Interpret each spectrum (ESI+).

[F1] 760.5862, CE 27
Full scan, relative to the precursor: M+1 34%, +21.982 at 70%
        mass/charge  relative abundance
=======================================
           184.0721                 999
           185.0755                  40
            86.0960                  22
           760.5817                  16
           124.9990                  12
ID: C42H83NO8P+; most likely C42H82NO8P as [M+H]+. No structure assigned. Class: Glycerophospholipids. Observed at 13.8 min.

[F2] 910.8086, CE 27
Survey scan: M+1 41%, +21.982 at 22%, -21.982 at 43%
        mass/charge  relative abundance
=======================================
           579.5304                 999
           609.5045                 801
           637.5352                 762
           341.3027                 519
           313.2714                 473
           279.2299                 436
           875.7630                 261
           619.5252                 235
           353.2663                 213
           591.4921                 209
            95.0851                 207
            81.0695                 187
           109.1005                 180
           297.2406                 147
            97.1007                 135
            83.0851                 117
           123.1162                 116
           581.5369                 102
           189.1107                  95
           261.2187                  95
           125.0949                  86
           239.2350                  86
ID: Fragments: 637.5352 C39H73O6+, 609.5045 C37H69O6+, 579.5304 C37H71O4+, 341.3027 C21H41O3+. Precursor ion composition C55H108NO8+; no structure assigned. Observed at 13.9 min.

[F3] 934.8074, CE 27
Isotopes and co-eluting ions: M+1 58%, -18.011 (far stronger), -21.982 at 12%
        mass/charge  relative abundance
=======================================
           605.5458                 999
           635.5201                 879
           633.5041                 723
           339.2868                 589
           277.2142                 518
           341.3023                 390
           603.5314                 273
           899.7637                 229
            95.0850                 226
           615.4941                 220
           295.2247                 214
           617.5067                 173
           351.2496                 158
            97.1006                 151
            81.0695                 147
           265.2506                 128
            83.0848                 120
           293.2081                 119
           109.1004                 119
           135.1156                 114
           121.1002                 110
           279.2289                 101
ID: Best ion formula, uncertain: C57H108NO8+. Observed at 13.9 min.

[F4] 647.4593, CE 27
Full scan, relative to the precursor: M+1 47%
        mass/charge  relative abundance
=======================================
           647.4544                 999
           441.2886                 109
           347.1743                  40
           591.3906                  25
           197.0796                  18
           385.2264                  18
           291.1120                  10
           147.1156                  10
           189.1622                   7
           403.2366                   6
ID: C42H64O3P+; most likely C42H63O3P as [M+H]+. No structure assigned. Class: Benzene and substituted derivatives. Observed at 13.9 min.
Candidates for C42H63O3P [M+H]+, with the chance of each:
  Irgafos 168, CC(C)(C)c1ccc(OP(Oc2ccc(C(C)(C)C)cc2C(C)(C)C)Oc2ccc(C(C)(C)C)cc2C(C)(C)C)c(C(C)(C)C)c1: 0.41
  tris(3,5-ditert-butylphenyl) phosphite, CC(C)(C)c1cc(OP(Oc2cc(C(C)(C)C)cc(C(C)(C)C)c2)Oc2cc(C(C)(C)C)cc(C(C)(C)C)c2)cc(C(C)(C)C)c1: 0.03
  not listed: 0.56

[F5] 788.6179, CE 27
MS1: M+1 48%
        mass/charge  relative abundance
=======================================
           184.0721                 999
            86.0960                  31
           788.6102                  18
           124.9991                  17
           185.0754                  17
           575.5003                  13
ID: Fragments are those of a phosphatidylcholine. Mass fits PC 36:1, C44H86NO8P, as [M+H]+. Sum composition; the individual chains are not resolved. Observed at 13.9 min.

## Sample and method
Organism or sample type: Helicoverpa armigera
MS platform: Thermo Fusion Tribrid Orbitrap
Time: late response (48 h)
Treatment: artificial diet (control)
Material: whole larvae
Medium: artificial diet
Method: positive mode
Sample: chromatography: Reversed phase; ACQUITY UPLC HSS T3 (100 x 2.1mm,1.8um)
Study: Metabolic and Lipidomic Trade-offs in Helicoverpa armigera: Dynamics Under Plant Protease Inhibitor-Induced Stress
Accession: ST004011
